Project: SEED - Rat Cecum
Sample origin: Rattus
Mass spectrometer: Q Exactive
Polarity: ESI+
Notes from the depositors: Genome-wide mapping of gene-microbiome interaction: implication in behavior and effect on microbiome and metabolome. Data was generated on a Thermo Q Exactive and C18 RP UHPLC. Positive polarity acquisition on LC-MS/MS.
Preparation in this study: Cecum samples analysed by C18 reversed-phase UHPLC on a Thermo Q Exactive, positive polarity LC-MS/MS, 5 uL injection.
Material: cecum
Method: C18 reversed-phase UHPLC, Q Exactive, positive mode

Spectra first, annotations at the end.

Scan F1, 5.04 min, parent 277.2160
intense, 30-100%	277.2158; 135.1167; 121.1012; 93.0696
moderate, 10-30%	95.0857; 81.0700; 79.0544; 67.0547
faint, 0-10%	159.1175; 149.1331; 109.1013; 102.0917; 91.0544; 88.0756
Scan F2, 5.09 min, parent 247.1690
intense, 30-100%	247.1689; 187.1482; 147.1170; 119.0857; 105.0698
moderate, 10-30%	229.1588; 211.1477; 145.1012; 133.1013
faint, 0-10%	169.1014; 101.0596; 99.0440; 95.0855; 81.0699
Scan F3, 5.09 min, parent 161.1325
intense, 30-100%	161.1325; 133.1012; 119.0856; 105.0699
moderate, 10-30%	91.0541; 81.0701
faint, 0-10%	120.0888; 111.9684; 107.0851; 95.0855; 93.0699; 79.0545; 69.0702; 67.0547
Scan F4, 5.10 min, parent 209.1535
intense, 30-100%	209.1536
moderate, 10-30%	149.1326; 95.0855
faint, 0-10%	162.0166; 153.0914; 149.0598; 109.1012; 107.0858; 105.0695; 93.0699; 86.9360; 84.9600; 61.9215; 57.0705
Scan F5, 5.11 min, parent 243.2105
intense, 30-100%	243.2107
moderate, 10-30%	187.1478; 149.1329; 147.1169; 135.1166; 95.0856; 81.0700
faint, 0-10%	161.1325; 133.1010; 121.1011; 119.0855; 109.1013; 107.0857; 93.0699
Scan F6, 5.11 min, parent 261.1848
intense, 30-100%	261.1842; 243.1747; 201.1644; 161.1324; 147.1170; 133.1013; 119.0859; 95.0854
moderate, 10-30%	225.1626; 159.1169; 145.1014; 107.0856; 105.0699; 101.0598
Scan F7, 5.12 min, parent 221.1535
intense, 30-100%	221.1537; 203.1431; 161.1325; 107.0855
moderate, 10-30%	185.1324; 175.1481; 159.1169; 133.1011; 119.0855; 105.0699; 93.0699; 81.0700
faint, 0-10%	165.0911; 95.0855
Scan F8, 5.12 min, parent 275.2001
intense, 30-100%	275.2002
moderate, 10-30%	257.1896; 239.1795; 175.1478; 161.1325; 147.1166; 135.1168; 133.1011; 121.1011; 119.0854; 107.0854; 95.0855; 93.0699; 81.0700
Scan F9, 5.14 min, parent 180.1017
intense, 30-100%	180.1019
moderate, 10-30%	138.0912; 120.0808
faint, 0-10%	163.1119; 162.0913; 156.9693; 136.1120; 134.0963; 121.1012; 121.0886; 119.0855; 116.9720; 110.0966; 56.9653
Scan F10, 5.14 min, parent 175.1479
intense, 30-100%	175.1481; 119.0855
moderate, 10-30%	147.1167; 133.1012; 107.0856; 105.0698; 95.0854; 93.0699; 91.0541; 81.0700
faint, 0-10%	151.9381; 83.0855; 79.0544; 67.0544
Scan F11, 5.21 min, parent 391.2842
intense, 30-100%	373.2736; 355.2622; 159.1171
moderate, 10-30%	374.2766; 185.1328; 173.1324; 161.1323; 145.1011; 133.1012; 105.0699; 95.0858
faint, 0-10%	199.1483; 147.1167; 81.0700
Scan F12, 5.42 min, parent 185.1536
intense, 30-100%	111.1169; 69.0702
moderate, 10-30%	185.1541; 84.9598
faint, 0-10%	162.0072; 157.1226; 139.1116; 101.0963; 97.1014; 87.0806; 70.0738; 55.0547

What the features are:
F1 (277.2160): Ion formula C18H29O2+; adduct and structure open. Likely class: Fatty Acyls.
Fragment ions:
  m/z 67.0547 C5H7+
  m/z 79.0544 C6H7+
  m/z 81.0700 C6H9+
  m/z 91.0544 C7H7+
  m/z 93.0696 C7H9+
  m/z 95.0857 C7H11+
  m/z 109.1013 C8H13+
  m/z 121.1012 C9H13+
  m/z 135.1167 C10H15+
  m/z 149.1331 C11H17+
  m/z 159.1175 C12H15+
  m/z 277.2158 precursor
F2 (247.1690): Ion formula C16H23O2+; adduct and structure open. Confidence 1.00.
Fragment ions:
  m/z 81.0699 C6H9+
  m/z 95.0855 C7H11+
  m/z 99.0440 C5H7O2+
  m/z 101.0596 C5H9O2+
  m/z 105.0698 C8H9+
  m/z 119.0857 C9H11+
  m/z 133.1013 C10H13+
  m/z 145.1012 C11H13+
  m/z 147.1170 C11H15+
  m/z 169.1014 C13H13+ (C3H10O2 lost)
  m/z 187.1482 C14H19+ (C2H4O2 lost)
  m/z 211.1477 C16H19+ (2 H2O lost)
  m/z 229.1588 C16H21O+ (H2O lost)
  m/z 247.1689 precursor
F3 (161.1325): Ion formula C12H17+; adduct and structure open.
Fragment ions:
  m/z 67.0547 C5H7+ (C7H10 lost)
  m/z 69.0702 C5H9+ (C7H8 lost)
  m/z 79.0545 C6H7+ (C6H10 lost)
  m/z 81.0701 C6H9+ (C6H8 lost)
  m/z 91.0541 C7H7+ (C5H10 lost)
  m/z 93.0699 C7H9+ (C5H8 lost)
  m/z 95.0855 C7H11+ (C5H6 lost)
  m/z 105.0699 C8H9+ (C4H8 lost)
  m/z 107.0851 C8H11+ (C4H6 lost)
  m/z 119.0856 C9H11+ (C3H6 lost)
  m/z 133.1012 C10H13+ (C2H4 lost)
  m/z 161.1325 precursor
F4 (209.1535): Ion formula C13H21O2+; adduct and structure open. Confidence 0.99.
Fragment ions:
  m/z 57.0705 C4H9+
  m/z 93.0699 C7H9+
  m/z 95.0855 C7H11+
  m/z 105.0695 C8H9+
  m/z 107.0858 C8H11+
  m/z 109.1012 C8H13+
  m/z 149.1326 C11H17+ (C2H4O2 lost)
  m/z 153.0914 C9H13O2+ (C4H8 lost)
  m/z 209.1536 precursor
F5 (243.2105): Ion formula C18H27+; adduct and structure open. Confidence 1.00.
Fragment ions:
  m/z 81.0700 C6H9+
  m/z 93.0699 C7H9+
  m/z 95.0856 C7H11+
  m/z 107.0857 C8H11+
  m/z 109.1013 C8H13+
  m/z 119.0855 C9H11+
  m/z 121.1011 C9H13+
  m/z 133.1010 C10H13+
  m/z 135.1166 C10H15+
  m/z 147.1169 C11H15+ (C7H12 lost)
  m/z 149.1329 C11H17+ (C7H10 lost)
  m/z 161.1325 C12H17+ (C6H10 lost)
  m/z 187.1478 C14H19+ (C4H8 lost)
  m/z 243.2107 precursor
F6 (261.1848): Ion formula C17H25O2+; adduct and structure open. Confidence 1.00.
Fragment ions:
  m/z 95.0854 C7H11+
  m/z 101.0598 C5H9O2+
  m/z 105.0699 C8H9+
  m/z 107.0856 C8H11+
  m/z 119.0859 C9H11+
  m/z 133.1013 C10H13+
  m/z 145.1014 C11H13+
  m/z 147.1170 C11H15+
  m/z 159.1169 C12H15+
  m/z 161.1324 C12H17+
  m/z 201.1644 C15H21+ (C2H4O2 lost)
  m/z 243.1747 C17H23O+ (H2O lost)
  m/z 261.1842 precursor
F7 (221.1535): Ion formula C14H21O2+; adduct and structure open.
Fragment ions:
  m/z 81.0700 C6H9+
  m/z 93.0699 C7H9+
  m/z 95.0855 C7H11+
  m/z 105.0699 C8H9+
  m/z 107.0855 C8H11+
  m/z 119.0855 C9H11+
  m/z 133.1011 C10H13+ (C4H8O2 lost)
  m/z 159.1169 C12H15+ (C2H6O2 lost)
  m/z 161.1325 C12H17+ (C2H4O2 lost)
  m/z 165.0911 C10H13O2+ (C4H8 lost)
  m/z 175.1481 C13H19+ (CH2O2 lost)
  m/z 185.1324 C14H17+ (2 H2O lost)
  m/z 203.1431 C14H19O+ (H2O lost)
  m/z 221.1537 precursor
F8 (275.2001): Precursor ion composition C18H27O2+; no structure assigned.
Fragment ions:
  m/z 81.0700 C6H9+
  m/z 93.0699 C7H9+
  m/z 95.0855 C7H11+
  m/z 107.0854 C8H11+
  m/z 119.0854 C9H11+
  m/z 121.1011 C9H13+
  m/z 133.1011 C10H13+
  m/z 135.1168 C10H15+
  m/z 147.1166 C11H15+
  m/z 161.1325 C12H17+
  m/z 175.1478 C13H19+
  m/z 239.1795 C18H23+ (2 H2O lost)
  m/z 257.1896 C18H25O+ (H2O lost)
  m/z 275.2002 precursor
F9 (180.1017): Ion formula C10H14NO2+; adduct and structure open. Confidence 0.99.
Fragment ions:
  m/z 110.0966 C7H12N+ (C3H2O2 lost)
  m/z 119.0855 C9H11+ (CH3NO2 lost)
  m/z 120.0808 C8H10N+ (C2H4O2 lost)
  m/z 121.0886 C8H11N+•
  m/z 121.1012 C9H13+ (CHNO2 lost)
  m/z 134.0963 C9H12N+ (CH2O2 lost)
  m/z 136.1120 C9H14N+ (CO2 lost)
  m/z 138.0912 C8H12NO+ (C2H2O lost)
  m/z 162.0913 C10H12NO+ (H2O lost)
  m/z 180.1019 precursor
F10 (175.1479): Ion formula C13H19+; adduct and structure open.
Fragment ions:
  m/z 67.0544 C5H7+
  m/z 79.0544 C6H7+ (C7H12 lost)
  m/z 81.0700 C6H9+ (C7H10 lost)
  m/z 83.0855 C6H11+ (C7H8 lost)
  m/z 91.0541 C7H7+ (C6H12 lost)
  m/z 93.0699 C7H9+ (C6H10 lost)
  m/z 95.0854 C7H11+ (C6H8 lost)
  m/z 105.0698 C8H9+ (C5H10 lost)
  m/z 107.0856 C8H11+ (C5H8 lost)
  m/z 119.0855 C9H11+ (C4H8 lost)
  m/z 133.1012 C10H13+ (C3H6 lost)
  m/z 147.1167 C11H15+ (C2H4 lost)
  m/z 175.1481 precursor
F11 (391.2842): Ion formula C24H39O4+; adduct and structure open. Likely class: Steroids and steroid derivatives.
Fragment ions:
  m/z 81.0700 C6H9+
  m/z 95.0858 C7H11+
  m/z 105.0699 C8H9+
  m/z 133.1012 C10H13+
  m/z 145.1011 C11H13+
  m/z 147.1167 C11H15+
  m/z 159.1171 C12H15+
  m/z 161.1323 C12H17+
  m/z 173.1324 C13H17+
  m/z 185.1328 C14H17+
  m/z 199.1483 C15H19+
  m/z 355.2622 C24H35O2+ (2 H2O lost)
  m/z 373.2736 C24H37O3+ (H2O lost)
F12 (185.1536): Ion formula C11H21O2+; adduct and structure open.
Fragment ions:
  m/z 69.0702 C5H9+
  m/z 97.1014 C7H13+ (C4H8O2 lost)
  m/z 111.1169 C8H15+ (C3H6O2 lost)
  m/z 139.1116 C9H15O+ (C2H6O lost)
  m/z 157.1226 C9H17O2+ (C2H4 lost)
  m/z 185.1541 precursor
